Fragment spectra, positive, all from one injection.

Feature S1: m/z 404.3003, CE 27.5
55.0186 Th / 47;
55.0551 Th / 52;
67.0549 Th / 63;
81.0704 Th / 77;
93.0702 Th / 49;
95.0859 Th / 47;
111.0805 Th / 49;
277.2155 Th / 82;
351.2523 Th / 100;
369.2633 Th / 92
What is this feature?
C21H42NO6+; most likely C21H38O6 as [M+NH4]+. No structure assigned. Estimated probability 0.95.
Fragment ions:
  55.0186 C3H3O+
  55.0551 C4H7+
  67.0549 C5H7+
  81.0704 C6H9+
  93.0702 C7H9+
  95.0859 C7H11+
  111.0805 C7H11O+
  277.2155 C18H29O2+ loss of C3H13NO4
  351.2523 C21H35O4+ loss of 2 H2O + NH3
  369.2633 C21H37O5+ loss of H2O + NH3

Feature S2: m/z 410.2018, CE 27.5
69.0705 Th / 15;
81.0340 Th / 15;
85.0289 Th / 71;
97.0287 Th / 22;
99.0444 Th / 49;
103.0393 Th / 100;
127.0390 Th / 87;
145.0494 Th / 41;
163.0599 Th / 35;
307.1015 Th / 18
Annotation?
C17H32NO10+; most likely C17H28O10 as [M+NH4]+. No structure assigned. Class: Saccharolipids. Estimated probability 0.98.
Fragment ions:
  69.0705 C5H9+
  81.0340 C5H5O+
  85.0289 C4H5O2+
  97.0287 C5H5O2+
  99.0444 C5H7O2+
  103.0393 C4H7O3+
  127.0390 C6H7O3+
  145.0494 C6H9O4+
  163.0599 C6H11O5+
  307.1015 C12H19O9+ loss of C5H13NO
Ranked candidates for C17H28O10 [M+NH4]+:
  C=C(C)CCOC1OC(COC(=O)CC(C)(O)CC(=O)O)C(O)C(O)C1O (in silico): 17%
  other: 83%

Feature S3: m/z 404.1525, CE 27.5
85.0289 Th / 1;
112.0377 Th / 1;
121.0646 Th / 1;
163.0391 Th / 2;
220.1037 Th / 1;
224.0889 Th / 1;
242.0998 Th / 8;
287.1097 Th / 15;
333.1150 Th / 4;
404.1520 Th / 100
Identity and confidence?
C15H27NNaO10+; most likely C15H27NO10 as [M+Na]+. No structure assigned. Estimated probability 0.91.
Fragment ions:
  85.0289 C4H5O2+
  112.0377 C3H7NNaO2+
  121.0646 C8H9O+
  163.0391 C9H7O3+
  224.0889 C9H15NNaO4+ loss of C6H12O6
  242.0998 C9H17NNaO5+ loss of C6H10O5
  287.1097 C11H20NaO7+ loss of C4H7NO3
  333.1150 C12H22NaO9+ loss of C3H5NO
  404.1520 C15H27NNaO10+ precursor
Ranked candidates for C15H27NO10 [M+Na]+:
  CC(C)(COC1OC(CO)C(O)C(O)C1O)C(O)C(=O)NCCC(=O)O: 19%
  other: 81%

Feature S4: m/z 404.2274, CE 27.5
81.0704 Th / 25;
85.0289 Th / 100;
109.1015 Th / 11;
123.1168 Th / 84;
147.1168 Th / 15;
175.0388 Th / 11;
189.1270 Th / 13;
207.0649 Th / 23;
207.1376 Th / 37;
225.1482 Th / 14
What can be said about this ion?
C19H34NO8+; most likely C19H30O8 as [M+NH4]+. No structure assigned. Estimated probability 0.95.
Fragment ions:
  81.0704 C6H9+
  85.0289 C4H5O2+
  109.1015 C8H13+
  123.1168 C9H15+
  147.1168 C11H15+
  175.0388 C10H7O3+
  189.1270 C13H17O+
  207.0649 C11H11O4+ loss of C8H23NO4
  207.1376 C13H19O2+ loss of C6H15NO6
  225.1482 C13H21O3+ loss of C6H13NO5

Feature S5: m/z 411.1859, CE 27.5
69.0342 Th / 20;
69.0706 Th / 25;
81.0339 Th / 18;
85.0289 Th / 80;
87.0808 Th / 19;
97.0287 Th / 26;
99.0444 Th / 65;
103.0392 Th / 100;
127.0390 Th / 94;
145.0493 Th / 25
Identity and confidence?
C17H31O11+; most likely C17H30O11 as [M+H]+. No structure assigned. Class: Saccharolipids. Estimated probability 0.93.
Fragment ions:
  69.0342 C4H5O+
  69.0706 C5H9+
  81.0339 C5H5O+
  85.0289 C4H5O2+
  87.0808 C5H11O+
  97.0287 C5H5O2+
  99.0444 C5H7O2+
  103.0392 C4H7O3+
  127.0390 C6H7O3+
  145.0493 C6H9O4+
Ranked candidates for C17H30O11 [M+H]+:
  CC(O)CC(C)OC1OC(COC(=O)CC(C)(O)CC(=O)O)C(O)C(O)C1O (in silico): 13%
  other: 87%

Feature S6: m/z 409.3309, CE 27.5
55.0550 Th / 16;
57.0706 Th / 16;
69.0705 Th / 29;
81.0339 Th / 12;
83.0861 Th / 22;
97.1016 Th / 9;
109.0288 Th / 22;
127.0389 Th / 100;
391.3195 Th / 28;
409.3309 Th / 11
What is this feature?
Composition C25H45O4+; not identified further. Estimated probability 0.97.
Fragment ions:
  55.0550 C4H7+
  57.0706 C4H9+
  69.0705 C5H9+
  81.0339 C5H5O+
  83.0861 C6H11+
  97.1016 C7H13+
  109.0288 C6H5O2+
  127.0389 C6H7O3+
  391.3195 C25H43O3+ loss of H2O
  409.3309 C25H45O4+ precursor

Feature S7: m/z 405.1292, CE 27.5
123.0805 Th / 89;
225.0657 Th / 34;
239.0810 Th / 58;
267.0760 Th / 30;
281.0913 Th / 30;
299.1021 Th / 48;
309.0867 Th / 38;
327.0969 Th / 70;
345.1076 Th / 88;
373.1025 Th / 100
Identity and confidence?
C19H21N2O8+; most likely C19H20N2O8 as [M+H]+. No structure assigned. Estimated probability 0.80.
Fragment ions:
  123.0805 C8H11O+
  225.0657 C13H9N2O2+ loss of C6H12O6
  239.0810 C14H11N2O2+ loss of C5H10O6
  267.0760 C15H11N2O3+ loss of C4H10O5
  281.0913 C16H13N2O3+ loss of C3H8O5
  299.1021 C16H15N2O4+ loss of C3H6O4
  309.0867 C17H13N2O4+ loss of C2H8O4
  327.0969 C17H15N2O5+ loss of C2H6O3
  345.1076 C17H17N2O6+ loss of C2H4O2
  373.1025 C18H17N2O7+ loss of CH4O

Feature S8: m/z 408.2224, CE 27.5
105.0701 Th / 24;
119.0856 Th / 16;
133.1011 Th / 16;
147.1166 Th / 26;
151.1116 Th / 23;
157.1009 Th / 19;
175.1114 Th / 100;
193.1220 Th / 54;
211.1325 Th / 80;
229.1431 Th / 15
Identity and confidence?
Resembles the [M+NH4]+ spectrum of a known compound (CC(=O)CCC1=C(C)C(OC2OC(CO)C(O)C(O)C2O)C(O)CC1(C)C, m/z 406.2435); the precursor differs by +O -CH2. So [M+NH4]+ of C18H30O9. The formula is firmer than the structure.
Fragment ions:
  105.0701 C8H9+
  119.0856 C9H11+
  133.1011 C10H13+
  147.1166 C11H15+
  151.1116 C10H15O+
  175.1114 C12H15O+
  193.1220 C12H17O2+
  211.1325 C12H19O3+ loss of C6H15NO6
  229.1431 C12H21O4+ loss of C6H13NO5

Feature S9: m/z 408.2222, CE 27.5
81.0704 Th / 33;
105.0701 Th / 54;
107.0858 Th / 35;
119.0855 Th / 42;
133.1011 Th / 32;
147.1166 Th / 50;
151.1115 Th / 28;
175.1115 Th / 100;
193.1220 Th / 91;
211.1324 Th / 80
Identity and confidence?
Composition C18H34NO9+; not identified further. Estimated probability 1.00.
Fragment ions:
  81.0704 C6H9+
  105.0701 C8H9+
  107.0858 C8H11+
  119.0855 C9H11+
  133.1011 C10H13+
  147.1166 C11H15+
  151.1115 C10H15O+
  175.1115 C12H15O+
  193.1220 C12H17O2+
  211.1324 C12H19O3+ loss of C6H15NO6

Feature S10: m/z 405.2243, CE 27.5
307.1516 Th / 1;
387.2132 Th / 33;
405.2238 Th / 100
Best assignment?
C21H34NaO6+; most likely C21H34O6 as [M+Na]+. No structure assigned. Estimated probability 0.97.
Fragment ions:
  387.2132 C21H32NaO5+ loss of H2O
  405.2238 C21H34NaO6+ precursor

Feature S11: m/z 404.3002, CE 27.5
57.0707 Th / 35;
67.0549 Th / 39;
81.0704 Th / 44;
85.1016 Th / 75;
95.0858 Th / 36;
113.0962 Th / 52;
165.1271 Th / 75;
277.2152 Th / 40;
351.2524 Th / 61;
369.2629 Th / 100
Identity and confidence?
C21H42NO6+; most likely C21H38O6 as [M+NH4]+. No structure assigned. Estimated probability 0.94.
Fragment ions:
  57.0707 C4H9+
  67.0549 C5H7+
  81.0704 C6H9+
  85.1016 C6H13+
  95.0858 C7H11+
  113.0962 C7H13O+
  165.1271 C11H17O+
  351.2524 C21H35O4+ loss of 2 H2O + NH3
  369.2629 C21H37O5+ loss of H2O + NH3

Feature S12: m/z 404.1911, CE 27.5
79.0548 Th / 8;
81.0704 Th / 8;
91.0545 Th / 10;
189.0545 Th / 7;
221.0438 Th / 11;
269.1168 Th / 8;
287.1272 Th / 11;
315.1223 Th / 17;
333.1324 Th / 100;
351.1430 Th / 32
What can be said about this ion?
C18H30NO9+; most likely C18H26O9 as [M+NH4]+. No structure assigned. Estimated probability 0.97.
Fragment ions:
  79.0548 C6H7+
  81.0704 C6H9+
  91.0545 C7H7+
  189.0545 C11H9O3+
  221.0438 C11H9O5+ loss of C7H21NO4
  269.1168 C17H17O3+ loss of CH13NO6
  287.1272 C17H19O4+ loss of CH11NO5
  315.1223 C18H19O5+ loss of H11NO4
  333.1324 C18H21O6+ loss of H9NO3
  351.1430 C18H23O7+ loss of 2 H2O + NH3

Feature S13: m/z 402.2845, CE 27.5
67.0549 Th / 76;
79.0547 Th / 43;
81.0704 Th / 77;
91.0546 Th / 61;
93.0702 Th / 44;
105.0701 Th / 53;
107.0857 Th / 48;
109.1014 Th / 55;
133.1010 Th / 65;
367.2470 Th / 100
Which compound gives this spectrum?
C21H40NO6+; most likely C21H36O6 as [M+NH4]+. No structure assigned. Estimated probability 0.99.
Fragment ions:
  67.0549 C5H7+
  79.0547 C6H7+
  81.0704 C6H9+
  91.0546 C7H7+
  93.0702 C7H9+
  105.0701 C8H9+
  107.0857 C8H11+
  109.1014 C8H13+
  133.1010 C10H13+
  367.2470 C21H35O5+ loss of H2O + NH3

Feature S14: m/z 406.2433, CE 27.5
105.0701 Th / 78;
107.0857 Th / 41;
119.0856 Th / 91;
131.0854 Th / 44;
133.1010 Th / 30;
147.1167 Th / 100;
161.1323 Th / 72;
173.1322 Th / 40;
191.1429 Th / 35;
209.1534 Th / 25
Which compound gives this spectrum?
C19H36NO8+; most likely C19H32O8 as [M+NH4]+. No structure assigned. Class: Prenol lipids. Estimated probability 1.00.
Fragment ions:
  105.0701 C8H9+
  107.0857 C8H11+
  119.0856 C9H11+
  131.0854 C10H11+
  133.1010 C10H13+
  147.1167 C11H15+
  161.1323 C12H17+
  173.1322 C13H17+
  191.1429 C13H19O+
  209.1534 C13H21O2+ loss of C6H15NO6

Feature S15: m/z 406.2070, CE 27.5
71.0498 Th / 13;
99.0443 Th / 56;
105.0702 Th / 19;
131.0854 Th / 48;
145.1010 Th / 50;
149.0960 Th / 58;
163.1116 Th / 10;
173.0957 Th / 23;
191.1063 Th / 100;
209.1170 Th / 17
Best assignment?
C18H32NO9+; most likely C18H28O9 as [M+NH4]+. No structure assigned. Estimated probability 0.99.
Fragment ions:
  71.0498 C4H7O+
  99.0443 C5H7O2+
  105.0702 C8H9+
  131.0854 C10H11+
  145.1010 C11H13+
  149.0960 C10H13O+
  163.1116 C11H15O+
  173.0957 C12H13O+
  191.1063 C12H15O2+
  209.1170 C12H17O3+ loss of C6H15NO6
Ranked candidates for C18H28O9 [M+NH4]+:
  CC=CC(CC1C(=O)CCC1CC(=O)O)OC1OC(CO)C(O)C(O)C1O: 19%
  O=C(O)CC1CCC(=O)C1CC=CCCOC1C(CO)OC(O)C(O)C1O: 9%
  12:4+3O fatty acyl hexoside, O=C(O)CC1CCC(=O)C1CC=CCCOC1OC(CO)C(O)C(O)C1O: 8%
  beta-Glucopyranosyl-11-hydroxyjasmonic acid, CC(C=CCC1C(=O)CCC1CC(=O)O)OC1OC(CO)C(O)C(O)C1O: 4%
  CC(C=CCC1C(=O)CCC1CC(=O)O)OC1(O)C(CO)OCC(O)C1O: 4%
  other: 56%

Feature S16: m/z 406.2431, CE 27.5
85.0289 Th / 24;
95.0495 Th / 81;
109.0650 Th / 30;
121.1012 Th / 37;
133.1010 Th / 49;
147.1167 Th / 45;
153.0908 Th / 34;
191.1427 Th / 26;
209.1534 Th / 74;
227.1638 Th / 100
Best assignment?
C19H36NO8+; most likely C19H32O8 as [M+NH4]+. No structure assigned. Estimated probability 0.95.
Fragment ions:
  85.0289 C4H5O2+
  95.0495 C6H7O+
  109.0650 C7H9O+
  121.1012 C9H13+
  133.1010 C10H13+
  147.1167 C11H15+
  153.0908 C9H13O2+
  191.1427 C13H19O+
  209.1534 C13H21O2+ loss of C6H15NO6
  227.1638 C13H23O3+ loss of C6H13NO5

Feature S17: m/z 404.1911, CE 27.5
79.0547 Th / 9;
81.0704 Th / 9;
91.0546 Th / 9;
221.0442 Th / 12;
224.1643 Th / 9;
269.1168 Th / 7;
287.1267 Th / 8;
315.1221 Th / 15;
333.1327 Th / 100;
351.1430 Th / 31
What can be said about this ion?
C18H30NO9+; most likely C18H26O9 as [M+NH4]+. No structure assigned. Estimated probability 0.97.
Fragment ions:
  79.0547 C6H7+
  81.0704 C6H9+
  91.0546 C7H7+
  221.0442 C11H9O5+ loss of C7H21NO4
  224.1643 C13H22NO2+ loss of C5H8O7
  269.1168 C17H17O3+ loss of CH13NO6
  315.1221 C18H19O5+ loss of H11NO4
  333.1327 C18H21O6+ loss of H9NO3
  351.1430 C18H23O7+ loss of 2 H2O + NH3

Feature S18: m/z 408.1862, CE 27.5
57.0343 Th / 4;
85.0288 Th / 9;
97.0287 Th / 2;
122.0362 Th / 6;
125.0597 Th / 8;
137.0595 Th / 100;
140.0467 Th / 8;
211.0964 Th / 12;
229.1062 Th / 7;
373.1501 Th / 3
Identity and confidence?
C17H30NO10+; most likely C17H26O10 as [M+NH4]+. No structure assigned. Estimated probability 0.97.
Fragment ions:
  57.0343 C3H5O+
  85.0288 C4H5O2+
  125.0597 C7H9O2+
  137.0595 C8H9O2+
  211.0964 C11H15O4+ loss of C6H15NO6
  229.1062 C11H17O5+ loss of C6H13NO5
Ranked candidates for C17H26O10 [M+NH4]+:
  COc1cc(CO)ccc1OC(CO)COC1OC(CO)C(O)C(O)C1O (in silico): 9%
  OCCc1ccc(OC(CO)CO)c(OC2OC(CO)C(O)C(O)C2O)c1: 5%
  other: 86%

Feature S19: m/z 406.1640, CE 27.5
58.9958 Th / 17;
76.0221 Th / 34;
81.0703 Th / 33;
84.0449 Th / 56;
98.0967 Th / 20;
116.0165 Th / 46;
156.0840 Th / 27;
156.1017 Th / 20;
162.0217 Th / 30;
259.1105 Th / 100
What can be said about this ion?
C16H28N3O7S+; most likely C16H27N3O7S as [M+H]+. No structure assigned. Class: Carboxylic acids and derivatives. Estimated probability 0.93.
Fragment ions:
  58.9958 C2H3S+
  76.0221 C2H6NS+
  81.0703 C6H9+
  84.0449 C4H6NO+
  98.0967 C6H12N+
  116.0165 C4H6NOS+
  156.0840 C8H14NS+
  156.1017 C8H14NO2+
  162.0217 C5H8NO3S+
  259.1105 C11H19N2O3S+ loss of C5H9NO4
Ranked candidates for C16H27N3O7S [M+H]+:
  CCCC(CC=O)SCC(NC(=O)CCC(N)C(=O)O)C(=O)NCC(=O)O: 30%
  other: 70%

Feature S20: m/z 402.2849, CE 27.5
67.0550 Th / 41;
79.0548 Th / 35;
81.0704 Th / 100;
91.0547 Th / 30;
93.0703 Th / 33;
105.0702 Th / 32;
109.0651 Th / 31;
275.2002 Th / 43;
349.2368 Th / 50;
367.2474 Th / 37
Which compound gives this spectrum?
C21H40NO6+; most likely C21H36O6 as [M+NH4]+. No structure assigned. Estimated probability 0.97.
Fragment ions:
  67.0550 C5H7+
  79.0548 C6H7+
  81.0704 C6H9+
  91.0547 C7H7+
  93.0703 C7H9+
  105.0702 C8H9+
  109.0651 C7H9O+
  275.2002 C18H27O2+ loss of C3H13NO4
  349.2368 C21H33O4+ loss of 2 H2O + NH3
  367.2474 C21H35O5+ loss of H2O + NH3

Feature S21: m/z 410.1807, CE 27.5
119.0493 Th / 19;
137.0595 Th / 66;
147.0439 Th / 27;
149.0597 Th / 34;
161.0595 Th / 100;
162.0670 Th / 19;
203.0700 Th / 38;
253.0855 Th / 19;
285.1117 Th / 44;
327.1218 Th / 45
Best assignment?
C20H28NO8+; most likely C20H24O8 as [M+NH4]+. No structure assigned. Estimated probability 0.98.
Fragment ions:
  119.0493 C8H7O+
  137.0595 C8H9O2+
  147.0439 C9H7O2+
  149.0597 C9H9O2+
  161.0595 C10H9O2+
  162.0670 C10H10O2+•
  203.0700 C12H11O3+
  285.1117 C17H17O4+ loss of C3H11NO4
  327.1218 C19H19O5+ loss of CH9NO3

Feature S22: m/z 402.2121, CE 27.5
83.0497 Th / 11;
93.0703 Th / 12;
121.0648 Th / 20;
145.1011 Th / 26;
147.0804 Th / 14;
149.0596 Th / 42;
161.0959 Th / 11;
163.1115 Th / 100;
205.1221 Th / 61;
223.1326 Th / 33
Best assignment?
C19H32NO8+; most likely C19H28O8 as [M+NH4]+. No structure assigned. Estimated probability 1.00.
Fragment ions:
  83.0497 C5H7O+
  93.0703 C7H9+
  121.0648 C8H9O+
  145.1011 C11H13+
  147.0804 C10H11O+
  149.0596 C9H9O2+
  161.0959 C11H13O+
  163.1115 C11H15O+
  205.1221 C13H17O2+ loss of C6H15NO6
  223.1326 C13H19O3+ loss of C6H13NO5

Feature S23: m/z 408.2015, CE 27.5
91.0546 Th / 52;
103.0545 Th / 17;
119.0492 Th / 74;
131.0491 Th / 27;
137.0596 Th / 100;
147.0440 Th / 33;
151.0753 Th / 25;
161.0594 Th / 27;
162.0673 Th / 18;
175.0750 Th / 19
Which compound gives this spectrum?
C21H30NO7+; most likely C21H26O7 as [M+NH4]+. No structure assigned. Estimated probability 1.00.
Fragment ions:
  91.0546 C7H7+
  103.0545 C8H7+
  119.0492 C8H7O+
  131.0491 C9H7O+
  137.0596 C8H9O2+
  147.0440 C9H7O2+
  151.0753 C9H11O2+
  161.0594 C10H9O2+
  162.0673 C10H10O2+•
  175.0750 C11H11O2+

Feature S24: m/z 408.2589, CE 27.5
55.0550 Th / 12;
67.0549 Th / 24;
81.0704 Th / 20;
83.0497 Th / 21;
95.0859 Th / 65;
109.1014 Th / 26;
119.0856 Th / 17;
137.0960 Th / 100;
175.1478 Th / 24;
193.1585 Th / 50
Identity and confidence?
[M+NH4]+ of C19H34O8; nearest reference CC(O)C=CC1C(C)C(OC2OC(CO)C(O)C(O)C2O)C(O)CC1(C)C, or a close isomer. Belongs to Lipids and lipid-like molecules > Prenol lipids.
Fragment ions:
  55.0550 C4H7+
  67.0549 C5H7+
  81.0704 C6H9+
  83.0497 C5H7O+
  95.0859 C7H11+
  109.1014 C8H13+
  119.0856 C9H11+
  137.0960 C9H13O+
  175.1478 C13H19+
  193.1585 C13H21O+

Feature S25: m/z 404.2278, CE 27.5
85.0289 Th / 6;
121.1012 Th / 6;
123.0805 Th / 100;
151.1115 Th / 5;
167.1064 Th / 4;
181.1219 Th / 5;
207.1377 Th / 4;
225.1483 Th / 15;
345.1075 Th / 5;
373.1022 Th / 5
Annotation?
C19H34NO8+; most likely C19H30O8 as [M+NH4]+. No structure assigned. Estimated probability 0.95.
Fragment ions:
  85.0289 C4H5O2+
  121.1012 C9H13+
  123.0805 C8H11O+
  151.1115 C10H15O+
  167.1064 C10H15O2+
  181.1219 C11H17O2+
  225.1483 C13H21O3+ loss of C6H13NO5
Ranked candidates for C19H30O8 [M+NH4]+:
  CC1=CC(=O)CC(C)(C)C1C1OC1C(C)OC1OC(CO)C(O)C(O)C1O (in silico): 7%
  CC(=O)CCC1=C(C)C(=O)C(OC2OC(CO)C(O)C(O)C2O)CC1(C)C: 6%
  other: 87%

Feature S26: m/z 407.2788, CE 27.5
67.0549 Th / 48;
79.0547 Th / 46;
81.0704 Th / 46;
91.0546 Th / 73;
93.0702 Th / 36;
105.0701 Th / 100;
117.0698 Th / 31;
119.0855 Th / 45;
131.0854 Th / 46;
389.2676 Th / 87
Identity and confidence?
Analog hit: Prostaglandin A1 | CCCCCC(O)C=CC1C=CC(=O)C1CCCCCCC(=O)O | [M+H-H2O]+ | delta +88.0524 | +C4H8O2. Ion formula C24H39O5+. The formula is firmer than the structure.
Fragment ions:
  67.0549 C5H7+
  79.0547 C6H7+
  81.0704 C6H9+
  91.0546 C7H7+
  93.0702 C7H9+
  105.0701 C8H9+
  117.0698 C9H9+
  119.0855 C9H11+
  131.0854 C10H11+
  389.2676 C24H37O4+ loss of H2O

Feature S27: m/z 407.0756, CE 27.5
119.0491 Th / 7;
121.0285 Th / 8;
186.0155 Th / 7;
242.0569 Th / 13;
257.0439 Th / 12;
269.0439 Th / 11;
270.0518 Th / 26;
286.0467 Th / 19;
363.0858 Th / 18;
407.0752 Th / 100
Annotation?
C22H15O8+; most likely C22H14O8 as [M+H]+. No structure assigned. Class: Flavonoids. Estimated probability 1.00.
Fragment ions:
  119.0491 C8H7O+
  121.0285 C7H5O2+
  186.0155 C7H6O6+•
  242.0569 C14H10O4+•
  257.0439 C14H9O5+ loss of C8H6O3
  269.0439 C15H9O5+ loss of C7H6O3
  270.0518 C15H10O5+•
  286.0467 C15H10O6+•
  363.0858 C21H15O6+ loss of CO2
  407.0752 C22H15O8+ precursor
Ranked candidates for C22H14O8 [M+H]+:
  O=C(O)c1ccc(Oc2c(O)cc3oc(-c4ccc(O)cc4)cc(=O)c3c2O)cc1 (in silico): 19%
  other: 81%

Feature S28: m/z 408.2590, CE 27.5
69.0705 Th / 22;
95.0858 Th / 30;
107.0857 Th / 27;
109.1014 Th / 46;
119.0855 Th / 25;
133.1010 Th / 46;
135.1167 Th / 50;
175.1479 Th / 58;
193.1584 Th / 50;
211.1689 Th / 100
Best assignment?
C19H38NO8+; most likely C19H34O8 as [M+NH4]+. No structure assigned. Estimated probability 0.99.
Fragment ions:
  69.0705 C5H9+
  95.0858 C7H11+
  107.0857 C8H11+
  109.1014 C8H13+
  119.0855 C9H11+
  133.1010 C10H13+
  135.1167 C10H15+
  175.1479 C13H19+
  193.1584 C13H21O+
  211.1689 C13H23O2+ loss of C6H15NO6

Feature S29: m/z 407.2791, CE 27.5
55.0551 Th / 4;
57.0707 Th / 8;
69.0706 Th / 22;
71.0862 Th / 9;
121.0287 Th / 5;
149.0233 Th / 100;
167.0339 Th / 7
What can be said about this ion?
C24H39O5+; most likely C24H38O5 as [M+H]+. No structure assigned. Class: Benzene and substituted derivatives. Estimated probability 0.97.
Fragment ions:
  55.0551 C4H7+
  57.0707 C4H9+
  69.0706 C5H9+
  71.0862 C5H11+
  121.0287 C7H5O2+
  149.0233 C8H5O3+
  167.0339 C8H7O4+

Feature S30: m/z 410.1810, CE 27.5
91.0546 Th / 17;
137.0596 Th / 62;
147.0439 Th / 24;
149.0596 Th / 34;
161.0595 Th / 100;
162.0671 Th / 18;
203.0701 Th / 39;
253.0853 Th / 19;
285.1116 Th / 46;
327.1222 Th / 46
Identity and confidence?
C20H28NO8+; most likely C20H24O8 as [M+NH4]+. No structure assigned. Estimated probability 0.99.
Fragment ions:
  91.0546 C7H7+
  137.0596 C8H9O2+
  147.0439 C9H7O2+
  149.0596 C9H9O2+
  161.0595 C10H9O2+
  162.0671 C10H10O2+•
  203.0701 C12H11O3+
  285.1116 C17H17O4+ loss of C3H11NO4
  327.1222 C19H19O5+ loss of CH9NO3

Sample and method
Organism listed for the study: Cycas revoluta
Instrument: Q Exactive
Dataset: Reference metabolome of Cycas revoluta, several tissues, redundant spectra removed
